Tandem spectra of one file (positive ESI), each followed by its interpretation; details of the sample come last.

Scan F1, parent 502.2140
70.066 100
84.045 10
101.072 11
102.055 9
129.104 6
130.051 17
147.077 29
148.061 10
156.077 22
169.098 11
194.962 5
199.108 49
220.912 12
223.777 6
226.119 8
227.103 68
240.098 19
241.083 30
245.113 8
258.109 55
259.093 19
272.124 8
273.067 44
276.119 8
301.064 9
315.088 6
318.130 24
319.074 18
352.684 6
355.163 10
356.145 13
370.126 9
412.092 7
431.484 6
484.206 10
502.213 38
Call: Fragments: 258.109 C10H16N3O5+, 227.103 C10H15N2O4+, 70.066 C4H8N+. C20H32N5O10+; most likely C20H31N5O10 as [M+H]+. No structure assigned. Estimated probability 0.99. Elutes at 2.8 min.

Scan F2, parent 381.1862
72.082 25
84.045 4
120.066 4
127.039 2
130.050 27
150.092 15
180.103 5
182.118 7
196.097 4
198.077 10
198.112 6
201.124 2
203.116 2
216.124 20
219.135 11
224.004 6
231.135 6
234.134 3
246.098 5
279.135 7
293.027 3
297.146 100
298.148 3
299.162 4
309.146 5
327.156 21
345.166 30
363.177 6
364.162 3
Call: Main product ions: 345.166 C15H25N2O7+, 297.146 C14H21N2O5+, 130.050 C5H8NO3+. C15H29N2O9+; most likely C15H28N2O9 as [M+H]+. No structure assigned. Class: Carboxylic acids and derivatives. Estimated probability 0.97. Elutes at 2.8 min.

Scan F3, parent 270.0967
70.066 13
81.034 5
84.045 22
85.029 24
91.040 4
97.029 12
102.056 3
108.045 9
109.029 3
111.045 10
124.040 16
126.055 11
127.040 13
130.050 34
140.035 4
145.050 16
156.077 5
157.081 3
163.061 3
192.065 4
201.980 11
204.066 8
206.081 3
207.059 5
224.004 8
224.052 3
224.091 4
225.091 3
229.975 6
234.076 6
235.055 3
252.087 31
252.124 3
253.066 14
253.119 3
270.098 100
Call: Assigned ions: 130.050 C5H8NO3+, 85.029 C4H5O2+. Composition C12H16NO6+; not identified further. Estimated probability 1.00. Elutes at 2.8 min.

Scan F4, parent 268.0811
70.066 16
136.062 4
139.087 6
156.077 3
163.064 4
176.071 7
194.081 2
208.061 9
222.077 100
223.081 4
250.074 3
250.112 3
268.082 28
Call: Fragments: 222.077 C11H12NO4+, 70.066 C4H8N+. Composition C12H14NO6+; not identified further. Estimated probability 1.00. Elutes at 2.8 min.

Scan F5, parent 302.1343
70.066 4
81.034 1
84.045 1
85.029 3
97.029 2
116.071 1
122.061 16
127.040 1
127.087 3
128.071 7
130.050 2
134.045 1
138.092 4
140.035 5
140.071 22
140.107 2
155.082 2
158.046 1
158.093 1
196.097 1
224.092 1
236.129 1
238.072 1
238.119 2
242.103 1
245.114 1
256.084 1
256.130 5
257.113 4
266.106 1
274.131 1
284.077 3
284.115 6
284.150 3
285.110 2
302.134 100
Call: Main product ions: 140.071 C7H10NO2+, 140.035 C6H6NO3+, 128.071 C6H10NO2+, 122.061 C7H8NO+. C12H20N3O6+; most likely C12H19N3O6 as [M+H]+. No structure assigned. Estimated probability 0.78. Elutes at 2.9 min.

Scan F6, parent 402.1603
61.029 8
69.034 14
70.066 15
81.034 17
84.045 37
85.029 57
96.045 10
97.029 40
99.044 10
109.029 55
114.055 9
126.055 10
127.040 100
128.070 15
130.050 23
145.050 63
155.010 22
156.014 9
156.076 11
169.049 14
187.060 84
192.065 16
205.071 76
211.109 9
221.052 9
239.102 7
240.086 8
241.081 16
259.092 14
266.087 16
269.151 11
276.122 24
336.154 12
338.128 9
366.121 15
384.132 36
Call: Assigned ions: 187.060 C8H11O5+, 127.040 C6H7O3+. Composition C14H28NO12+; not identified further. Estimated probability 0.91. Elutes at 2.9 min.

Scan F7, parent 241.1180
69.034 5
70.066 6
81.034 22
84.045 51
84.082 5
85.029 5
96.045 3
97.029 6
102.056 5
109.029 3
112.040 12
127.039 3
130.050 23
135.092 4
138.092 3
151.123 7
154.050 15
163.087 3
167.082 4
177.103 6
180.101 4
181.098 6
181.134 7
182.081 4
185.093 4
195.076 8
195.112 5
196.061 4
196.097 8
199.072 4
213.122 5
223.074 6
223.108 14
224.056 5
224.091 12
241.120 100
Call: Peaks explained: 223.108 C11H15N2O3+, 154.050 C7H8NO3+, 130.050 C5H8NO3+, 112.040 C5H6NO2+, 84.045 C4H6NO+, 81.034 C5H5O+. Composition C11H17N2O4+; not identified further. Class: Carboxylic acids and derivatives. Estimated probability 0.96. Elutes at 2.9 min.

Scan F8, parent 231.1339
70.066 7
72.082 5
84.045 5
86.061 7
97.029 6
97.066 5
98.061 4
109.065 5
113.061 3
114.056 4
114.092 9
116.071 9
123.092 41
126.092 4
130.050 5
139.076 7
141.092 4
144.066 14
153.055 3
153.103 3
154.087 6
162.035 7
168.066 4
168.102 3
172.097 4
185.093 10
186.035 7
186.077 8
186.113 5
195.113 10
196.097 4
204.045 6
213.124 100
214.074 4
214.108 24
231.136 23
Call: Assigned ions: 214.108 C10H16NO4+, 213.124 C10H17N2O3+, 144.066 C6H10NO3+, 123.092 C7H11N2+. Composition C10H19N2O4+; not identified further. Estimated probability 0.99. Elutes at 2.9 min.

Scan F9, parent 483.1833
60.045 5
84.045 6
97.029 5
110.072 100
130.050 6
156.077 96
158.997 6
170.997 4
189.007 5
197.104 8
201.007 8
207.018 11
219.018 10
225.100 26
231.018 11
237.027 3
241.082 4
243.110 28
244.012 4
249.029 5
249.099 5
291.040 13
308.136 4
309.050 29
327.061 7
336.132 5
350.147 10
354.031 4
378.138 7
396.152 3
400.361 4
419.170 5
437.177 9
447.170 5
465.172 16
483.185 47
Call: Assigned ions: 156.077 C6H10N3O2+, 110.072 C5H8N3+. C19H27N6O9+; most likely C19H26N6O9 as [M+H]+. No structure assigned. Class: Polypeptides. Estimated probability 0.95. Elutes at 2.9 min.

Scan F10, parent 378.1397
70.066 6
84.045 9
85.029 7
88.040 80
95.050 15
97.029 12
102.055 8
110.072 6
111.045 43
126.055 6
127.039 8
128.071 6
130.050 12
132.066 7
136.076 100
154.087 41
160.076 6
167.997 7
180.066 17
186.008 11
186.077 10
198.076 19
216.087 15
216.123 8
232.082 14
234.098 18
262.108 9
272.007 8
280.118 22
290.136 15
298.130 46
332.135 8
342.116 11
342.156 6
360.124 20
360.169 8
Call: Assigned ions: 298.130 C14H20NO6+, 136.076 C8H10NO+, 88.040 C3H6NO2+. Composition C15H24NO10+; not identified further. Estimated probability 0.97. Elutes at 2.9 min.

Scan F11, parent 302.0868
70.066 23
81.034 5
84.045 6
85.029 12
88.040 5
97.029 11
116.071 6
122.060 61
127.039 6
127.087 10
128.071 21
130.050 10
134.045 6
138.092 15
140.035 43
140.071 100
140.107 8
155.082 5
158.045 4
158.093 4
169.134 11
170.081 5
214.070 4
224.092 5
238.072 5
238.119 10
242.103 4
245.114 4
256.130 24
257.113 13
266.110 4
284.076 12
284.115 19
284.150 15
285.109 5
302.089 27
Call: Fragments: 140.071 C7H10NO2+, 140.035 C6H6NO3+, 122.060 C7H8NO+. C12H16NO8+; most likely C12H15NO8 as [M+H]+. No structure assigned. Estimated probability 0.86. Elutes at 2.9 min.

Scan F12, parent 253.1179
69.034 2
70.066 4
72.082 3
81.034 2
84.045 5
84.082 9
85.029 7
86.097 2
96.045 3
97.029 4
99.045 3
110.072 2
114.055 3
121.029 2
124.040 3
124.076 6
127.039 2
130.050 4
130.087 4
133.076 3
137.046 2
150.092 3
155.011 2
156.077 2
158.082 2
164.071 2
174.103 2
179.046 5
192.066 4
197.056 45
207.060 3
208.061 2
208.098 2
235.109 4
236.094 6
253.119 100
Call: Assigned ions: 197.056 C8H9N2O4+, 85.029 C4H5O2+, 84.082 C5H10N+. Composition C12H17N2O4+; not identified further. Estimated probability 0.99. Elutes at 2.9 min.

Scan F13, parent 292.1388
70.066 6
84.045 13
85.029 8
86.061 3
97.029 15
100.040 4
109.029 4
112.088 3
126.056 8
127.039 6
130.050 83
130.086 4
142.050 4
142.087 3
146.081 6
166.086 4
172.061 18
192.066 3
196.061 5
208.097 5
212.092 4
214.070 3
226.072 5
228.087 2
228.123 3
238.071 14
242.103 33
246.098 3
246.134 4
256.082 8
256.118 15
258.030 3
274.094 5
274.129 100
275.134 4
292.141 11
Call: Peaks explained: 274.129 C12H20NO6+, 130.050 C5H8NO3+. Composition C12H22NO7+; not identified further. Estimated probability 0.99. Elutes at 2.9 min.

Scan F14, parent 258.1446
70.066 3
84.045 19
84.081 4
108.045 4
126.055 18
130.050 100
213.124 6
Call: Assigned ions: 213.124 C10H17N2O3+, 130.050 C5H8NO3+, 126.055 C6H8NO2+, 108.045 C6H6NO+, 84.081 C5H10N+, 84.045 C4H6NO+. Composition C11H20N3O4+; not identified further. Estimated probability 0.94. Elutes at 2.9 min.

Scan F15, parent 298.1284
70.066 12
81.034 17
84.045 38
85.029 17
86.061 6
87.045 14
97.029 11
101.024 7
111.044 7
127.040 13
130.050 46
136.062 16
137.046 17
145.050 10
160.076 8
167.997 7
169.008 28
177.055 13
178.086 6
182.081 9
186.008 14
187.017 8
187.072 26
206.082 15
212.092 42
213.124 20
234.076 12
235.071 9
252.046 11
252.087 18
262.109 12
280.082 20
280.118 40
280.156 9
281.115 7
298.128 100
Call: Fragment formulas: 280.118 C14H18NO5+, 212.092 C10H14NO4+, 130.050 C5H8NO3+, 85.029 C4H5O2+, 84.045 C4H6NO+, 81.034 C5H5O+. Composition C14H20NO6+; not identified further. Estimated probability 0.97. Elutes at 2.9 min.

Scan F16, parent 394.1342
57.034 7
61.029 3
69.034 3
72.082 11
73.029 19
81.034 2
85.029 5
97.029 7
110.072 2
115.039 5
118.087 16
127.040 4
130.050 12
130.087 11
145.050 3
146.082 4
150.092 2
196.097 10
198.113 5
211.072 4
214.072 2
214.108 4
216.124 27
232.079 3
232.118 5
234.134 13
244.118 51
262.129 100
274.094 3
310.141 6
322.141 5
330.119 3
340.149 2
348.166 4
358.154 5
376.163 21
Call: Assigned ions: 262.129 C11H20NO6+, 244.118 C11H18NO5+, 234.134 C10H20NO5+, 216.124 C10H18NO4+, 196.097 C10H14NO3+, 73.029 C3H5O2+. Level 4: C15H24NO11+. Elutes at 2.9 min.

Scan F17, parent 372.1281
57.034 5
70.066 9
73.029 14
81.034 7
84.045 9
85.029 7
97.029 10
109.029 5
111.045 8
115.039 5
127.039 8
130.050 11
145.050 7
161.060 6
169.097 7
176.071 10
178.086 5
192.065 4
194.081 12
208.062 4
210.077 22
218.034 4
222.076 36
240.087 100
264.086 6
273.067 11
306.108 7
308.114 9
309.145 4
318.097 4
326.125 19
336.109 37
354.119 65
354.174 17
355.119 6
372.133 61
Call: Fragment formulas: 354.119 C16H20NO8+, 336.109 C16H18NO7+, 240.087 C11H14NO5+. C16H22NO9+; most likely C16H21NO9 as [M+H]+. No structure assigned. Estimated probability 0.86. Elutes at 2.9 min.

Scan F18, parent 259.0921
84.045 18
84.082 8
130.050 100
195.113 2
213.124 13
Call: Fragments: 130.050 C5H8NO3+, 84.082 C5H10N+, 84.045 C4H6NO+. Composition C10H15N2O6+; not identified further. Class: Carboxylic acids and derivatives. Estimated probability 1.00. Elutes at 3.0 min.

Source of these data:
Source given for the study: cereal vinegar sediment (food)
Mass spectrometer: Q Exactive HF-X
Sample: method: positive mode, HSS T3, Q Exactive HF-X; extract: 80% methanol; material: cereal vinegar sediment
Title: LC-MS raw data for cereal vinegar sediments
